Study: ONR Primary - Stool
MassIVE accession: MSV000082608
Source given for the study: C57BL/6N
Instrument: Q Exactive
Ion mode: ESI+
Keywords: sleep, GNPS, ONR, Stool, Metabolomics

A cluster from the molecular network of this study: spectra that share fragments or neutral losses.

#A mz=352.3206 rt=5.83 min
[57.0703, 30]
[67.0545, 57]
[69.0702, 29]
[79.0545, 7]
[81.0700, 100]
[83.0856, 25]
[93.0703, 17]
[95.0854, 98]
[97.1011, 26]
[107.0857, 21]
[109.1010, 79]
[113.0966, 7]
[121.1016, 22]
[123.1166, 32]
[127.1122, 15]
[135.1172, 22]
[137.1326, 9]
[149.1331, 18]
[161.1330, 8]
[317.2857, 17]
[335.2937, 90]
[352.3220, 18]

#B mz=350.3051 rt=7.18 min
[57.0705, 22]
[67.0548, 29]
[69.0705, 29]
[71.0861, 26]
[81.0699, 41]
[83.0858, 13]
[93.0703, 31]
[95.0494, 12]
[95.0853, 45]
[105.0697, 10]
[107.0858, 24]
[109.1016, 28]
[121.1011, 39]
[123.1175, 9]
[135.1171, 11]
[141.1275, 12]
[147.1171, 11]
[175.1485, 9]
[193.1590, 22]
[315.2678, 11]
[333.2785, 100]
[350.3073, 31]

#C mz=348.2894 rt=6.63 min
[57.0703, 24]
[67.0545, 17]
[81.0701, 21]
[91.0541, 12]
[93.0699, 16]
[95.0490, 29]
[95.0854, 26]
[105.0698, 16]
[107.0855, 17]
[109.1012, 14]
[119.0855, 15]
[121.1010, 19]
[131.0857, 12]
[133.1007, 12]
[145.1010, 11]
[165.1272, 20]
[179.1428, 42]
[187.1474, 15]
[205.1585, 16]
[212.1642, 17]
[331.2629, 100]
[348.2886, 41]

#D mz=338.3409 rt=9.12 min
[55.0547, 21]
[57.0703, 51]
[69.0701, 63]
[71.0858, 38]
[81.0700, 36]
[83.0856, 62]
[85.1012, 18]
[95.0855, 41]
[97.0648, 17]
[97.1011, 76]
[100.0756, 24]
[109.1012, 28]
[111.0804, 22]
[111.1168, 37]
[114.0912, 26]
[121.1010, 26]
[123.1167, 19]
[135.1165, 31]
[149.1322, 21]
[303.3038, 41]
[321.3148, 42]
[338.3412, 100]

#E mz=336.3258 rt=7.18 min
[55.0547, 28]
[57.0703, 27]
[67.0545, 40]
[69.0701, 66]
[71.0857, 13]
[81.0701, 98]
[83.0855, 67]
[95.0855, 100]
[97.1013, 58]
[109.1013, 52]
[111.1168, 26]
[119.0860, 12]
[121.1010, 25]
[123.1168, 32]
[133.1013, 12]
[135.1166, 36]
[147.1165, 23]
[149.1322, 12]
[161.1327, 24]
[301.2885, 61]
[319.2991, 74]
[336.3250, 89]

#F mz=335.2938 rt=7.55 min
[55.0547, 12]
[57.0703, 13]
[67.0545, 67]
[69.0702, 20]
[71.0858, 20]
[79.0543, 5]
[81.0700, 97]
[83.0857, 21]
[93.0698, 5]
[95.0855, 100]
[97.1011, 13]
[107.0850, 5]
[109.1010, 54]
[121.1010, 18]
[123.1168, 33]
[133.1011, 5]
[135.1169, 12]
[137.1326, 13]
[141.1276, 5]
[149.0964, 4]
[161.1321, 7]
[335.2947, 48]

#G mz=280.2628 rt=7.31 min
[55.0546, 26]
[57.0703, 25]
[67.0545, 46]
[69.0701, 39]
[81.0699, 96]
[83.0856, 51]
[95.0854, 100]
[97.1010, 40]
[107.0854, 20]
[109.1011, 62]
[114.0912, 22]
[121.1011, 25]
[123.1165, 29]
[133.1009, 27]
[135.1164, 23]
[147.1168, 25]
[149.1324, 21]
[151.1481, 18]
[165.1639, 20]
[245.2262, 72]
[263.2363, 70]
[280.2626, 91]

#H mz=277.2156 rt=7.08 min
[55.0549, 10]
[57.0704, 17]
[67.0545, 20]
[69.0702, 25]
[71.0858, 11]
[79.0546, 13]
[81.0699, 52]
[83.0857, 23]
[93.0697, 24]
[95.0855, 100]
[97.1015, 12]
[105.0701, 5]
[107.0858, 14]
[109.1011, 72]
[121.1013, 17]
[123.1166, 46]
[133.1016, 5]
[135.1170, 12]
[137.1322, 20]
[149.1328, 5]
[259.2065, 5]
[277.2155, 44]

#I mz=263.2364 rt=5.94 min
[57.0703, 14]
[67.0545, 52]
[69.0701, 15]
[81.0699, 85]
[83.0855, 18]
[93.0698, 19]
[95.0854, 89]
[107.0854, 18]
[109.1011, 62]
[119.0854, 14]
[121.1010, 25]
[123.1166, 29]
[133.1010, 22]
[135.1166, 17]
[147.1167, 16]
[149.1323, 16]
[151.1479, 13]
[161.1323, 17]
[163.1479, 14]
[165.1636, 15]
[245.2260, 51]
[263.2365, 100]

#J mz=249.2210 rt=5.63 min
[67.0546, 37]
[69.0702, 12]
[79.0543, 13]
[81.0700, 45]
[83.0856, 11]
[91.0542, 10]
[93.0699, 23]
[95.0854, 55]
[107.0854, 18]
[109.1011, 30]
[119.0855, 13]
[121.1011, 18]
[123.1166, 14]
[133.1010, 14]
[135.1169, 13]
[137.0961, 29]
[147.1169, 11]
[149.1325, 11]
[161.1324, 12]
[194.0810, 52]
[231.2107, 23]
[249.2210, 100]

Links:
A - E: 15.9948 (+O)
A - B: 2.0156 (+H2)
A - C: 4.0312 (+H4)
E - G: 56.0630 (+C4H8)
G - I: 17.0264 (+H3N)
D - G: 58.0782 (+C4H10)
H - I: 13.9793 (+O -H2)
I - J: 14.0154 (+CH2)
F - H: 58.0781 (+C4H10)

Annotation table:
A: C22H42NO2+; most likely C22H38O2 as [M+NH4]+. No structure assigned. Class: Fatty Acyls.
E: Composition C22H42NO+; not identified further.
B: Composition C22H40NO2+; not identified further.
C: Fragments: 331.2629 C22H35O2+, 179.1428 C12H19O+, 95.0854 C7H11+, 95.0490 C6H7O+. Composition C22H38NO2+; not identified further.
G: Composition C18H34NO+; not identified further. Class: Fatty Acyls.
I: Composition C18H31O+; not identified further. Class: Fatty Acyls.
D: C22H43NO, seen as [M+H]+: FA 22:1 amide. Double-bond position and branching are not determined. Class: fatty acid amide.
H: Composition C18H29O2+; not identified further. Class: Fatty Acyls.
J: Composition C17H29O+; not identified further.
F: Fragments: 95.0855 C7H11+, 81.0700 C6H9+. Composition C22H39O2+; not identified further. Class: Fatty Acyls.
